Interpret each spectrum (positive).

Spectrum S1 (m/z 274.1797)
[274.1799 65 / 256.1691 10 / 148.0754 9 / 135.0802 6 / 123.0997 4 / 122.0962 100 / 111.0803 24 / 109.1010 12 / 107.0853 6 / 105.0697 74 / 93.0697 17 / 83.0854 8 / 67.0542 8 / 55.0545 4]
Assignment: Likely formula C17H23NO2 ([M+H]+, ion C17H24NO2+). (p = 0.91). It comes off at 5.2 min.
Annotated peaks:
- m/z 67.0542 C5H7+
- m/z 83.0854 C6H11+
- m/z 93.0697 C7H9+
- m/z 105.0697 C8H9+
- m/z 107.0853 C8H11+
- m/z 109.1010 C8H13+
- m/z 111.0803 C7H11O+
- m/z 122.0962 C8H12N+
- m/z 135.0802 C9H11O+
- m/z 148.0754 C9H10NO+
- m/z 256.1691 C17H22NO+
- m/z 274.1799 C17H24NO2+ (precursor)

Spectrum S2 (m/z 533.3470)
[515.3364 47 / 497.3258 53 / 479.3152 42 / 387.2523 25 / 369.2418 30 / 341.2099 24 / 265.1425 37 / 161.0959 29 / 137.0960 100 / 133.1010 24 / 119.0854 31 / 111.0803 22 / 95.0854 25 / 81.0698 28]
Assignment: Ion formula C31H49O7+; adduct and structure open. (p = 0.93). It comes off at 5.2 min.
Annotated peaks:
- m/z 81.0698 C6H9+
- m/z 95.0854 C7H11+
- m/z 111.0803 C7H11O+
- m/z 119.0854 C9H11+
- m/z 133.1010 C10H13+
- m/z 137.0960 C9H13O+
- m/z 161.0959 C11H13O+
- m/z 265.1425 C15H21O4+
- m/z 341.2099 C22H29O3+
- m/z 369.2418 C24H33O3+
- m/z 387.2523 C24H35O4+
- m/z 479.3152 C31H43O4+
- m/z 497.3258 C31H45O5+
- m/z 515.3364 C31H47O6+

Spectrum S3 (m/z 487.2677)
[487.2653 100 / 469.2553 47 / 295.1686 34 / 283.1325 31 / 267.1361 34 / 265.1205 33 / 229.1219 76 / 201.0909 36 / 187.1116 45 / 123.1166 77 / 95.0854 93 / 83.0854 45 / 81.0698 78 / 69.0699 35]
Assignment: Formula only (level 4): ion C28H39O7+; adduct uncertain. It comes off at 5.2 min.
Annotated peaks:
- m/z 69.0699 C5H9+
- m/z 81.0698 C6H9+
- m/z 83.0854 C6H11+
- m/z 95.0854 C7H11+
- m/z 123.1166 C9H15+
- m/z 187.1116 C13H15O+
- m/z 201.0909 C13H13O2+
- m/z 229.1219 C15H17O2+
- m/z 283.1325 C18H19O3+
- m/z 295.1686 C20H23O2+
- m/z 487.2653 C28H39O7+ (precursor)

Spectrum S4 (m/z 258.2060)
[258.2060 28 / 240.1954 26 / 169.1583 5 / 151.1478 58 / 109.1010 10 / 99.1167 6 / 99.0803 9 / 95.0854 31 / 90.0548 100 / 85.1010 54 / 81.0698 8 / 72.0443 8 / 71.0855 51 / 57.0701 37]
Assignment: Likely formula C14H27NO3 ([M+H]+, ion C14H28NO3+). (p = 0.80). It comes off at 5.2 min.
Annotated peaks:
- m/z 57.0701 C4H9+
- m/z 71.0855 C5H11+
- m/z 72.0443 C3H6NO+
- m/z 81.0698 C6H9+
- m/z 85.1010 C6H13+
- m/z 90.0548 C3H8NO2+
- m/z 95.0854 C7H11+
- m/z 99.0803 C6H11O+
- m/z 99.1167 C7H15+
- m/z 109.1010 C8H13+
- m/z 151.1478 C11H19+
- m/z 169.1583 C11H21O+
- m/z 240.1954 C14H26NO2+
- m/z 258.2060 C14H28NO3+ (precursor)

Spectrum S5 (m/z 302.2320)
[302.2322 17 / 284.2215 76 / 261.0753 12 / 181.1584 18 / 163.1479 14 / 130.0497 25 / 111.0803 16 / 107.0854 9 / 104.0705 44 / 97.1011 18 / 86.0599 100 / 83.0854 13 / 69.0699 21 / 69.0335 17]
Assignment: Likely formula C16H31NO4 ([M+H]+, ion C16H32NO4+). Class: Carboxylic acids and derivatives. (p = 0.97). It comes off at 5.2 min.
Annotated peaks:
- m/z 69.0335 C4H5O+
- m/z 69.0699 C5H9+
- m/z 83.0854 C6H11+
- m/z 86.0599 C4H8NO+
- m/z 97.1011 C7H13+
- m/z 104.0705 C4H10NO2+
- m/z 107.0854 C8H11+
- m/z 111.0803 C7H11O+
- m/z 130.0497 C5H8NO3+
- m/z 163.1479 C12H19+
- m/z 181.1584 C12H21O+
- m/z 284.2215 C16H30NO3+
- m/z 302.2322 C16H32NO4+ (precursor)

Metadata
Source: Alternaria
Acquired on: Q Exactive
Study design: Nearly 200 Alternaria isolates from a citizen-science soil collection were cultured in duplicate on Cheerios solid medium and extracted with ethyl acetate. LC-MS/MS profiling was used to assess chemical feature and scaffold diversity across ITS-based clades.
Time: 3 weeks
Material: fungal culture extract
Extract: ethyl acetate
Method: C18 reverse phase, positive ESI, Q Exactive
Project: Chemical and Genetic Fungal Diversity
Repository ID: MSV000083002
